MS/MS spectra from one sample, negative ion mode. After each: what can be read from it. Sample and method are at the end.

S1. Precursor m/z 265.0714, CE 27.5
strong (>30%): 119.050 [C8H7O-] 145.030 [C9H5O2-] 163.040 [C9H7O3-]
medium (5-30%): 82.030 100.040 117.035 [C8H5O-] 220.098 265.071 [C13H13O6- (precursor)]
weak (<5%): 59.014 [C2H3O2-] 161.061
Result: C13H13O6-; most likely C13H14O6 as [M-H]-. No structure assigned.

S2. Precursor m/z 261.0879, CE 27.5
strong (>30%): 128.035 [C5H6NO3-] 131.038 [C8H5NO-•] 132.046 [C8H6NO-] 261.088 [C13H13N2O4- (precursor)]
medium (5-30%): 74.025 [C2H4NO2-] 84.045 [C4H6NO-] 157.077 [C10H9N2-] 158.061 [C10H8NO-] 181.051 [C9H9O4- (C4H4N2 lost)] 219.077
Result: C13H13N2O4-; most likely C13H14N2O4 as [M-H]-. No structure assigned.
Structure candidates for C13H14N2O4 [M-H]-, most likely first: 2-acetamido-3-(2-oxo-1,3-dihydroindol-3-yl)propanoic acid, CC(=O)NC(CC1C(=O)Nc2ccccc21)C(=O)O (0.11) | CC(=O)N1C(C(=O)O)CC2(O)c3ccccc3NC12 (0.09) | none of these (0.80)

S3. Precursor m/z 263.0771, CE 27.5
strong (>30%): 87.045 [C4H7O2-] 103.004 [C3H3O4-]
medium (5-30%): 59.014 [C2H3O2-] 71.014 [C3H3O2-] 101.061 [C5H9O2-] 263.078 [C10H15O8- (precursor)]
weak (<5%): 82.030 89.024 125.025 129.055
Result: C10H15O8-; most likely C10H16O8 as [M-H]-. No structure assigned.
Structure candidates for C10H16O8 [M-H]-, most likely first: CC(C)C(=O)OC1OC(C(=O)O)C(O)C(O)C1O (0.16) | (6-formyloxy-3,4,5-trihydroxyoxan-2-yl) 2-methylpropanoate, CC(C)C(=O)OC1OC(OC=O)C(O)C(O)C1O (0.05) | none of these (0.79)

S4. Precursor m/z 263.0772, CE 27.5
strong (>30%): 59.014 [C2H3O2-]
medium (5-30%): 219.139
weak (<5%): 71.014 73.030 101.025 139.077 151.076 201.129 203.108 204.115
Result: Ion formula C10H15O8-; adduct and structure open.

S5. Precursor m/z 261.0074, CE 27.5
strong (>30%): 74.025 119.050 [C8H7O-] 181.051 [C9H9O4- (SO3 lost)] 261.007 [C9H9O7S- (precursor)]
medium (5-30%): 93.035 [C6H5O-] 116.035 132.046 135.045 [C8H7O2-] 163.040 [C9H7O3- (H2O4S lost)] 199.007 [C8H7O4S- (CH2O3 lost)]
Result: Ion formula C9H9O7S-; adduct and structure open.

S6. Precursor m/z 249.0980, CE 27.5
strong (>30%): 59.014 [C2H3O2-] 71.014 [C3H3O2-] 73.029 [C3H5O2-] 85.030 [C4H5O2-] 101.024 [C4H5O3-] 113.025 [C5H5O3-] 161.046 [C6H9O5- (C4H8O2 lost)]
medium (5-30%): 83.014 [C4H3O2-] 87.009 [C3H3O3-] 103.004 [C3H3O4-]
Result: C10H17O7-; most likely C10H18O7 as [M-H]-. No structure assigned.

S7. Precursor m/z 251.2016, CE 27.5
strong (>30%): 251.201 [C16H27O2- (precursor)]
weak (<5%): 59.014 [C2H3O2-] 61.988 71.014 [C3H3O2-] 91.019 93.035 [C6H5O-] 119.014 135.008 206.993 233.192 [C16H25O- (H2O lost)]
Result: Ion formula C16H27O2-; adduct and structure open.

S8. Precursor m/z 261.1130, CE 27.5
strong (>30%): 119.050 [C8H7O-] 136.017 [C7H4O3-•] 147.045 [C9H7O2-] 153.056 [C8H9O3-] 192.043 [C10H8O4-•]
medium (5-30%): 121.030 [C7H5O2-] 132.022 133.030 [C8H5O2-] 137.025 [C7H5O3-] 261.113 [C15H17O4- (precursor)]
Result: C15H17O4-; most likely C15H18O4 as [M-H]-. No structure assigned.
Structure candidates for C15H18O4 [M-H]-, most likely first: COc1cc(C=CC(=O)O)ccc1OCC=C(C)C (0.21) | 3-Deoxyzinnolide, COc1c(C)c(OCC=C(C)C)cc2c1COC2=O (0.06) | COc1cc(C=CC(=O)OCC=C(C)C)ccc1O (0.03) | none of these (0.70)

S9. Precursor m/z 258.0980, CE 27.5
strong (>30%): 130.087 [C6H12NO2-] 212.093 [C10H14NO4- (CH2O2 lost)] 240.088 [C11H14NO5- (H2O lost)]
medium (5-30%): 82.030 [C4H4NO-] 83.014 [C4H3O2-] 98.025 [C4H4NO2-] 152.108 [C9H14NO-] 168.103 [C9H14NO2- (C2H2O4 lost)] 196.098 [C10H14NO3- (CH2O3 lost)] 258.099 [C11H16NO6- (precursor)]
Result: Ion formula C11H16NO6-; adduct and structure open.

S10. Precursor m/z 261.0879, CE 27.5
strong (>30%): 74.025 [C2H4NO2-] 116.035 [C4H6NO3-] 131.038 [C8H5NO-•] 132.046 [C8H6NO-] 261.088 [C13H13N2O4- (precursor)]
medium (5-30%): 128.035 [C5H6NO3-] 157.077 [C10H9N2-] 158.061 [C10H8NO-] 175.088 [C10H11N2O- (C3H2O3 lost)] 219.077 [C11H11N2O3- (C2H2O lost)]
Result: Ion formula C13H13N2O4-; adduct and structure open.

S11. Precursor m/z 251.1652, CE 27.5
strong (>30%): 251.165 [C15H23O3- (precursor)]
medium (5-30%): 59.014 [C2H3O2-] 99.045 [C5H7O2-] 189.165 [C14H21- (CH2O3 lost)] 207.139 [C13H19O2- (C2H4O lost)] 207.176 [C14H23O- (CO2 lost)]
weak (<5%): 57.034 [C3H5O-] 61.988 137.097 [C9H13O-] 159.860
Result: Ion formula C15H23O3-; adduct and structure open.

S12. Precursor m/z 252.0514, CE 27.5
strong (>30%): 192.030 [C9H6NO4- (C2H4O2 lost)] 252.051 [C11H10NO6- (precursor)]
medium (5-30%): 59.014 [C2H3O2-] 68.998 [C3HO2-] 96.993 [C4HO3-] 99.009 [C4H3O3-] 134.025 [C7H4NO2-] 165.019 [C8H5O4- (C3H5NO2 lost)]
weak (<5%): 142.998 [C5H3O5-] 193.071
Result: Ion formula C11H10NO6-; adduct and structure open.

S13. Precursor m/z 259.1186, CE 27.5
strong (>30%): 59.014 [C2H3O2-] 181.087 [C10H13O3- (C2H6O3 lost)] 259.118 [C12H19O6- (precursor)]
medium (5-30%): 97.066 [C6H9O-] 125.097 [C8H13O-] 137.097 [C9H13O-] 167.108 [C10H15O2- (C2H4O4 lost)] 169.087 [C9H13O3- (C3H6O3 lost)] 197.118 [C11H17O3- (CH2O3 lost)] 241.108 [C12H17O5- (H2O lost)]
Result: Ion formula C12H19O6-; adduct and structure open.

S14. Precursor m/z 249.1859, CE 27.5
strong (>30%): 249.186 [C16H25O2- (precursor)]
medium (5-30%): 59.014 [C2H3O2-] 205.160 [C14H21O- (C2H4O lost)]
weak (<5%): 61.988 71.014 [C3H3O2-] 117.035 [C8H5O-] 161.024 185.000 204.042 219.067
Result: Ion formula C16H25O2-; adduct and structure open.

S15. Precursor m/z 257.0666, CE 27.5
strong (>30%): 109.030 [C6H5O2-] 137.061 [C8H9O2-] 181.051 [C9H9O4- (C2H4O3 lost)] 257.067 [C11H13O7- (precursor)]
medium (5-30%): 59.014 [C2H3O2-] 95.050 [C6H7O-] 109.066 [C7H9O-] 122.037 163.040 [C9H7O3- (C2H6O4 lost)] 213.077 [C10H13O5- (CO2 lost)]
Result: C11H13O7-; most likely C11H14O7 as [M-H]-. No structure assigned.

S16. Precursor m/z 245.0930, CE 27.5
strong (>30%): 74.025 [C2H4NO2- glycinate] 203.083 [C11H11N2O2- (C2H2O lost)] 245.093 [C13H13N2O3- (precursor)]
medium (5-30%): 58.030 [C2H4NO-] 70.030 [C3H4NO-] 98.025 [C4H4NO2-] 116.035 [C4H6NO3- from *C(NC(C)=O)C(=O)O] 116.051 [C8H6N- from *c1c[nH]c2ccccc12] 159.093 [C10H11N2- (C3H2O3 lost)] 201.103 [C12H13N2O- (CO2 lost)]
Result: C13H14N2O3, seen as [M-H]-. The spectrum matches N-Acetyltryptophan, CC(=O)NC(Cc1c[nH]c2ccccc12)C(=O)O (MSI level 2). Isomers are not excluded.

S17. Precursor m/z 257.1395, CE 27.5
strong (>30%): 59.014 [C2H3O2-] 257.139 [C13H21O5- (precursor)]
weak (<5%): 55.019 60.017 125.097 163.113 181.123 183.102 207.103 225.114
Result: C13H21O5-; most likely C13H22O5 as [M-H]-. No structure assigned.

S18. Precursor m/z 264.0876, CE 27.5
strong (>30%): 82.030 [C4H4NO-] 98.025 [C4H4NO2-] 100.040 [C4H6NO2-] 119.050 [C8H7O-] 264.088 [C13H14NO5- (precursor)]
medium (5-30%): 72.045 [C3H6NO-] 150.042 [C4H8NO5-] 192.103 218.082 [C12H12NO3- (CH2O2 lost)] 220.098 [C12H14NO3- (CO2 lost)]
Result: Ion formula C13H14NO5-; adduct and structure open.

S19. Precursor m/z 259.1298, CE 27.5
strong (>30%): 130.087 [C6H12NO2-] 241.119 [C11H17N2O4- (H2O lost)] 259.130 [C11H19N2O5- (precursor)]
medium (5-30%): 82.030 [C4H4NO-] 128.035 [C5H6NO3-] 171.150 [C9H19N2O- (C2O4 lost)] 197.130 [C10H17N2O2- (CH2O3 lost)]
weak (<5%): 59.014 71.014 141.103
Result: Level 3: related to the [M-H]- ion of 2-(3-carboxypropanoylamino)-3-methylpentanoic acid, CCC(C)C(NC(=O)CCC(=O)O)C(=O)O, with +CH3N (+29.0265 Da). That gives C11H20N2O5 ([M-H]-). The formula is firmer than the structure.

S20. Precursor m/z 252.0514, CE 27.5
strong (>30%): 192.030 [C9H6NO4- (C2H4O2 lost)] 252.051 [C11H10NO6- (precursor)]
medium (5-30%): 59.014 [C2H3O2-] 68.998 [C3HO2-] 96.993 [C4HO3-] 99.009 [C4H3O3-] 134.025 [C7H4NO2-] 137.024 [C7H5O3-] 165.019 [C8H5O4- (C3H5NO2 lost)]
weak (<5%): 90.035 [C6H4N-]
Result: Ion formula C11H10NO6-; adduct and structure open.

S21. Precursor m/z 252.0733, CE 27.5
strong (>30%): 79.957 252.073 [C9H18NO3S2- (precursor)]
medium (5-30%): 59.014 [C2H3O2-] 188.112 [C9H18NOS- (O2S lost)]
weak (<5%): 193.072
Result: C9H18NO3S2-; most likely C9H19NO3S2 as [M-H]-. No structure assigned.
Structure candidates for C9H19NO3S2 [M-H]-, most likely first: O=S(=O)(O)SCCNCCCCC1CC1 (in silico) (0.07) | CCCCN(CCCC)C(=S)S(=O)(=O)O (in silico) (0.05) | O=S(=O)(O)SCCNCCC1CCCC1 (in silico) (0.03) | none of these (0.85)

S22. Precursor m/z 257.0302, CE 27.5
strong (>30%): 229.035 [C9H9O7- (CO lost)] 257.030 [C10H9O8- (precursor)]
medium (5-30%): 71.014 [C3H3O2-] 81.035 [C5H5O-] 83.014 [C4H3O2-] 95.050 [C6H7O-] 97.030 [C5H5O2-] 109.030 [C6H5O2-] 183.030 [C8H7O5- (C2H2O3 lost)] 213.040 [C9H9O6- (CO2 lost)]
Result: C10H9O8-; most likely C10H10O8 as [M-H]-. No structure assigned.

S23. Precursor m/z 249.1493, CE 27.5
strong (>30%): 249.150 [C15H21O3- (precursor)]
medium (5-30%): 59.014 [C2H3O2-] 61.988 69.035 [C4H5O-] 204.043 205.124 [C13H17O2- (C2H4O lost)] 205.160 [C14H21O- (CO2 lost)] 219.066 221.154 [C14H21O2- (CO lost)] 231.139 [C15H19O2- (H2O lost)]
Result: Ion formula C15H21O3-; adduct and structure open.

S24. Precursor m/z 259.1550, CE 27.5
strong (>30%): 209.118 [C12H17O3- (CH6O2 lost)]
medium (5-30%): 83.050 [C5H7O-] 227.129 [C12H19O4- (CH4O lost)]
weak (<5%): 80.027 81.035 84.022 163.113 [C11H15O- (C2H8O4 lost)] 165.129 191.107 210.121
Result: C13H23O5-; most likely C13H24O5 as [M-H]-. No structure assigned.

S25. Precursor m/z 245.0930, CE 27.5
strong (>30%): 74.025 [C2H4NO2- glycinate] 116.051 [C8H6N- from *c1c[nH]c2ccccc12] 203.083 [C11H11N2O2- (C2H2O lost)] 245.093 [C13H13N2O3- (precursor)]
medium (5-30%): 58.030 [C2H4NO-] 70.030 [C3H4NO-] 98.025 [C4H4NO2-] 116.035 [C4H6NO3- from *C(NC(C)=O)C(=O)O] 142.066 [C10H8N-] 201.103
Result: N-Acetyltryptophan, C13H14N2O3, [M-H]-, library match (level 2). SMILES c1ccc2c(CC(NC(C)=O)C(=O)O)c[nH]c2c1.

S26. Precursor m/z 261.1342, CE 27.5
strong (>30%): 74.025 201.113 [C10H17O4- (C2H4O2 lost)] 261.134 [C12H21O6- (precursor)]
medium (5-30%): 59.014 [C2H3O2-] 98.025 116.035 132.045 199.134 [C11H19O3- (CH2O3 lost)] 225.113 [C12H17O4- (2 H2O lost)] 243.124 [C12H19O5- (H2O lost)]
Result: Ion formula C12H21O6-; adduct and structure open.

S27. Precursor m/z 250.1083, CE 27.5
strong (>30%): 82.030 [C4H4NO-] 100.040 [C4H6NO2-] 250.108 [C13H16NO4- (precursor)]
medium (5-30%): 85.030 [C4H5O2-] 129.020 [C5H5O4-] 204.103 [C12H14NO2- (CH2O2 lost)] 232.098 [C13H14NO3- (H2O lost)]
weak (<5%): 70.043 72.045 101.025 [C4H5O3-]
Result: Ion formula C13H16NO4-; adduct and structure open.

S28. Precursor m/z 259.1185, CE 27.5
strong (>30%): 59.014 [C2H3O2-] 73.029 [C3H5O2-] 185.082 [C9H13O4- (C3H6O2 lost)] 259.119 [C12H19O6- (precursor)]
medium (5-30%): 123.081 [C8H11O-] 125.061 [C7H9O2-] 167.071 [C9H11O3- (C3H8O3 lost)] 197.118 [C11H17O3- (CH2O3 lost)] 199.098 [C10H15O4- (C2H4O2 lost)] 241.108 [C12H17O5- (H2O lost)]
Result: Ion formula C12H19O6-; adduct and structure open.

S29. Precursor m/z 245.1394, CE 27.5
strong (>30%): 199.134 [C11H19O3- (CH2O2 lost)] 245.139 [C12H21O5- (precursor)]
medium (5-30%): 74.025 166.051 183.139 [C11H19O2- (CH2O3 lost)] 203.083 227.129 [C12H19O4- (H2O lost)]
weak (<5%): 59.014 [C2H3O2-] 165.128 [C11H17O- (CH4O4 lost)] 209.118 [C12H17O3- (2 H2O lost)]
Result: Ion formula C12H21O5-; adduct and structure open.

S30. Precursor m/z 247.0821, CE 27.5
strong (>30%): 59.014 [C2H3O2-] 161.082 [C7H13O4- (C3H2O3 lost)]
medium (5-30%): 71.014 [C3H3O2-] 99.045 [C5H7O2-] 103.004 [C3H3O4-] 115.040 [C5H7O3-] 117.056 [C5H9O3-]
weak (<5%): 99.081 [C6H11O-] 175.041
Result: C10H15O7-; most likely C10H16O7 as [M-H]-. No structure assigned.

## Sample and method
Species named by the depositors: Sedum alfredii
Instrument: Q Exactive
Title: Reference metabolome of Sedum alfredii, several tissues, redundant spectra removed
